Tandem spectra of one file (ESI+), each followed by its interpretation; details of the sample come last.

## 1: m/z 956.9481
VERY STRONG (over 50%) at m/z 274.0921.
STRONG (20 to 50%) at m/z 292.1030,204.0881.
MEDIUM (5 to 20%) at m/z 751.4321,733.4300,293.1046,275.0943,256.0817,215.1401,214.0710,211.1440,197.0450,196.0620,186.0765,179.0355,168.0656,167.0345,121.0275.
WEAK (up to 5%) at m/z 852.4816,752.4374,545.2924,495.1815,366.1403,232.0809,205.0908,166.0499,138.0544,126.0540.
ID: Not annotated. RT = 1.9 min

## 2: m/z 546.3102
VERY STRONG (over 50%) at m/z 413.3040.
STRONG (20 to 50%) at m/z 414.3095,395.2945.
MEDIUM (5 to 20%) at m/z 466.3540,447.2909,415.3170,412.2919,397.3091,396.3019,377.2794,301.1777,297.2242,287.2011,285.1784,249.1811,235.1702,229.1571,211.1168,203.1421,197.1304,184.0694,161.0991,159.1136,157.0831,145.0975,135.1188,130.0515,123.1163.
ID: Ion formula C27H48NO8S+; adduct and structure open. This ion alone may not settle the call. RT = 2.6 min.
Peaks:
- m/z 123.1163 C9H15+
- m/z 161.0991 C8H17OS+
- m/z 197.1304 C15H17+
- m/z 203.1421 C14H19O+
- m/z 229.1571 C16H21O+
- m/z 395.2945 C24H43O2S+
- m/z 397.3091 C24H45O2S+
- m/z 413.3040 C24H45O3S+
- m/z 447.2909 C23H43O8+ loss of C4H5NS
- m/z 466.3540 C27H48NO5+ loss of SO3

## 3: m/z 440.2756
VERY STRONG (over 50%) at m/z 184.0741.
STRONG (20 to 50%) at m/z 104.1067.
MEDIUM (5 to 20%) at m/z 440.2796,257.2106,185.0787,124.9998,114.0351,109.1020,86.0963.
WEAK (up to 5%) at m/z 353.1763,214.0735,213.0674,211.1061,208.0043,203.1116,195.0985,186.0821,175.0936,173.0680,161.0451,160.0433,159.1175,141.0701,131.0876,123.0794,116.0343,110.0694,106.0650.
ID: Fragments are those of a lysophosphatidylcholine. Mass fits LPC 12:0, C20H42NO7P, as [M+H]+. The spectrum gives chain length, not branching or attachment site. RT = 2.7 min.
Peaks:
- m/z 86.0963 C5H12N+
- m/z 104.1067 C5H14NO+
- m/z 109.1020 C8H13+
- m/z 124.9998 C2H6O4P+
- m/z 257.2106 C15H29O3+
- m/z 440.2796 C20H43NO7P+ (precursor)

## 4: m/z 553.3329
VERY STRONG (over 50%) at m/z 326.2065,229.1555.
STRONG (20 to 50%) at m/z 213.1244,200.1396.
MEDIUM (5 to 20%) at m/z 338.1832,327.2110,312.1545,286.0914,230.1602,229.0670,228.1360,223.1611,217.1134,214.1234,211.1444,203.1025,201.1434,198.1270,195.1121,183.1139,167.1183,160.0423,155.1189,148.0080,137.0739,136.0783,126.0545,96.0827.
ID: Likely formula C26H44N6O7 ([M+H]+, ion C26H45N6O7+). Likely class: Polypeptides. RT = 2.0 min.
Candidates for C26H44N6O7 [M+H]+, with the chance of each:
- CCC(C)C(NC(=O)C(N)CC(N)=O)C(=O)N1CCCC1C(=O)N1CCCC1C(=O)NC(CC(C)C)C(=O)O: 30%
- CCC(C)C(NC(=O)C1CCCN1C(=O)C1CCCN1C(=O)C(NC(=O)C(N)CC(N)=O)C(C)CC)C(=O)O (in silico): 8%
- none of these: 62%
Peaks:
- m/z 96.0827 C6H10N+
- m/z 126.0545 C6H8NO2+
- m/z 155.1189 C8H15N2O+
- m/z 167.1183 C9H15N2O+
- m/z 183.1139 C9H15N2O2+
- m/z 195.1121 C10H15N2O2+
- m/z 198.1270 C14H16N+
- m/z 200.1396 C9H18N3O2+
- m/z 211.1444 C11H19N2O2+
- m/z 213.1244 C10H17N2O3+
- m/z 214.1234 C14H16NO+
- m/z 229.1555 C11H21N2O3+
- m/z 338.1832 C15H24N5O4+

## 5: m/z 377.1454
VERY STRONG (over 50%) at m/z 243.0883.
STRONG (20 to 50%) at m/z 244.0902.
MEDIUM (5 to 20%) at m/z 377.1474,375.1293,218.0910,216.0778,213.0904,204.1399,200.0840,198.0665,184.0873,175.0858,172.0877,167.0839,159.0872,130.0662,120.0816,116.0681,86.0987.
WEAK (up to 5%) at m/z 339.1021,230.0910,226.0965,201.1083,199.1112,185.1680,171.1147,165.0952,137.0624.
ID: Ion formula C17H21N4O6+; adduct and structure open. Likely class: Pteridines and derivatives. RT = 1.9 min.
Peaks:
- m/z 120.0816 C8H10N+
- m/z 130.0662 C9H8N+
- m/z 159.0872 C5H11N4O2+
- m/z 167.0839 C13H11+
- m/z 171.1147 C8H15N2O2+
- m/z 172.0877 C10H10N3+
- m/z 175.0858 C10H11N2O+
- m/z 184.0873 C11H10N3+
- m/z 198.0665 C11H8N3O+
- m/z 199.1112 C14H15O+
- m/z 204.1399 C13H18NO+
- m/z 213.0904 C14H13O2+
- m/z 216.0778 C11H10N3O2+
- m/z 218.0910 C11H12N3O2+
- m/z 226.0965 C13H12N3O+
- m/z 230.0910 C12H12N3O2+
- m/z 377.1474 C17H21N4O6+ (precursor)

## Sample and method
Source: Mus musculus
Instrument: impact
Study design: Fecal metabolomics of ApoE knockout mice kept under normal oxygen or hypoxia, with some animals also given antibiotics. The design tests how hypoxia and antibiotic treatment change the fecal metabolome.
Genotype: ApoE knockout
Material: feces
Study: ApoE-Knockout Mice Hypoxia Antibiotics
Accession: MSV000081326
